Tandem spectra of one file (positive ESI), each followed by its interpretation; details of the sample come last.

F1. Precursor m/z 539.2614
141.1024 | 17 "C7H13N2O+"
183.1243 | 25 "C8H15N4O+"
212.0919 | 9 "C10H14NO4+"
215.1183 | 8 "C13H15N2O+"
227.1758 | 8 "C12H23N2O2+"
270.1240 | 9 "C15H16N3O2+"
285.1713 | 14 "C16H21N4O+"
339.1709 | 10 "C20H23N2O3+"
348.2036 | 29 "C17H26N5O3+"
436.2236 | 13 "C25H30N3O4+"
478.2452 | 17 "C26H32N5O4+"
495.2721 | 100 "C26H35N6O4+"
496.2752 | 17
539.2618 | 33 "C27H35N6O6+ precursor"
Assignment: Ion C27H35N6O6+, likely [M+H]+ of C27H34N6O6; structure open. Likely class: Carboxylic acids and derivatives. Estimated probability 0.94. Elutes at 221 s.

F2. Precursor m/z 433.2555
115.0391 | 6 "C5H7O3+"
120.0809 | 3
132.1021 | 4 "C6H14NO2+"
171.0654 | 3
182.1178 | 23 "C10H16NO2+"
189.0760 | 100 "C8H13O5+"
190.0793 | 5
210.1127 | 3
256.1547 | 55 "C13H22NO4+"
257.1582 | 4
274.1652 | 11 "C13H24NO5+"
295.2021 | 3
302.1602 | 9 "C14H24NO6+"
341.2077 | 5 "C17H29N2O5+"
Assignment: Ion C20H37N2O8+, likely [M+H]+ of C20H36N2O8; structure open. Likely class: Carboxylic acids and derivatives. Estimated probability 0.92. Elutes at 217 s.

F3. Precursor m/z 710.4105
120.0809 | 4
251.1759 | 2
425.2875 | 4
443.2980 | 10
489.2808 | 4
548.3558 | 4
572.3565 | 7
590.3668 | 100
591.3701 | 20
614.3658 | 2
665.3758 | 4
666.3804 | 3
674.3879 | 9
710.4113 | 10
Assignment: No confident match or formula. Elutes at 226 s.

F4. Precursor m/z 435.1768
120.0810 | 10
136.0759 | 100
164.1073 | 20 "C10H14NO+"
165.0549 | 34 "C9H9O3+"
180.1021 | 16 "C10H14NO2+"
182.0815 | 74 "C9H12NO3+"
182.1178 | 26 "C10H16NO2+"
208.0970 | 19 "C11H14NO3+"
214.0865 | 26 "C13H12NO2+"
226.1078 | 96 "C11H16NO4+"
276.0872 | 10 "C14H14NO5+"
288.2036 | 10
299.1751 | 12 "C18H23N2O2+"
389.1716 | 18 "C20H25N2O6+"
Assignment: Ion C21H27N2O8+, likely [M+H]+ of C21H26N2O8; structure open. Likely class: Carboxylic acids and derivatives. Estimated probability 0.90. Elutes at 219 s.

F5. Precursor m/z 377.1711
115.0391 | 5 "C5H7O3+"
120.0809 | 10
138.0915 | 6 "C8H12NO+"
166.0865 | 9 "C9H12NO2+"
184.0971 | 94 "C9H14NO3+"
185.1004 | 6
194.0813 | 2
211.1080 | 4 "C10H15N2O3+"
212.0920 | 100 "C10H14NO4+"
213.0954 | 6
263.1394 | 3
359.1606 | 59 "C19H23N2O5+"
360.1640 | 8
Assignment: Ion C19H25N2O6+, likely [M+H]+ of C19H24N2O6; structure open. Likely class: Carboxylic acids and derivatives. Estimated probability 1.00. Elutes at 219 s.
Ranked candidates for C19H24N2O6 [M+H]+: 16% O=C(O)CCCC(=O)N1CCCC1C(=O)NC(Cc1ccccc1)C(=O)O (in silico); 84% none of these

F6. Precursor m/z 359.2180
114.0552 | 5 "C5H8NO2+"
115.0392 | 5 "C5H7O3+"
120.0811 | 3
129.0548 | 3
130.0654 | 3
132.1021 | 17 "C6H14NO2+"
182.1179 | 28 "C10H16NO2+"
200.1284 | 100 "C10H18NO3+"
201.1319 | 7
212.0922 | 3
213.1236 | 4 "C10H17N2O3+"
214.1441 | 5 "C11H20NO3+"
228.1235 | 45 "C11H18NO4+"
229.1270 | 3
Assignment: Ion C17H31N2O6+, likely [M+H]+ of C17H30N2O6; structure open. Likely class: Carboxylic acids and derivatives. Estimated probability 0.99. Elutes at 233 s.

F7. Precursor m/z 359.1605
120.0808 | 12
132.1021 | 9 "C6H14NO2+"
138.0915 | 40 "C8H12NO+"
166.0865 | 31 "C9H12NO2+"
184.0971 | 23 "C9H14NO3+"
194.0814 | 12 "C10H12NO3+"
199.1805 | 13
200.1283 | 16 "C10H18NO3+"
212.0920 | 31 "C10H14NO4+"
244.1209 | 39 "C14H16N2O2+•"
263.1391 | 10 "C14H19N2O3+"
313.1542 | 5 "C18H21N2O3+"
313.1913 | 10
359.1616 | 100 "C19H23N2O5+ precursor"
Assignment: Formula only (level 4): ion C19H23N2O5+; adduct uncertain. Elutes at 223 s.

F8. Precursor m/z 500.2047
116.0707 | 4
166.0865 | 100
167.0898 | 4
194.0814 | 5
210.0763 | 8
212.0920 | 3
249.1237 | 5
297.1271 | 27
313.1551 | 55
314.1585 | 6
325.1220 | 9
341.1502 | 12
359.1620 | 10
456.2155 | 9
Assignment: Not annotated. Elutes at 230 s.

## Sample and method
Organism or sample type: Methylibium sp. CF468
Mass spectrometer: Q Exactive
Preparation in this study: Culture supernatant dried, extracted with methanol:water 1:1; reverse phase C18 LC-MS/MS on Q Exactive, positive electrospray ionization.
Sample: material: culture supernatant; extract: methanol-water (1:1); method: C18 reverse phase, positive mode, Q Exactive; medium: R2A; strain: Methylibium sp. CF468
Study: Populus trees 153 microbial isolates
Tags: Populus tree, Plant-microbiome
Repository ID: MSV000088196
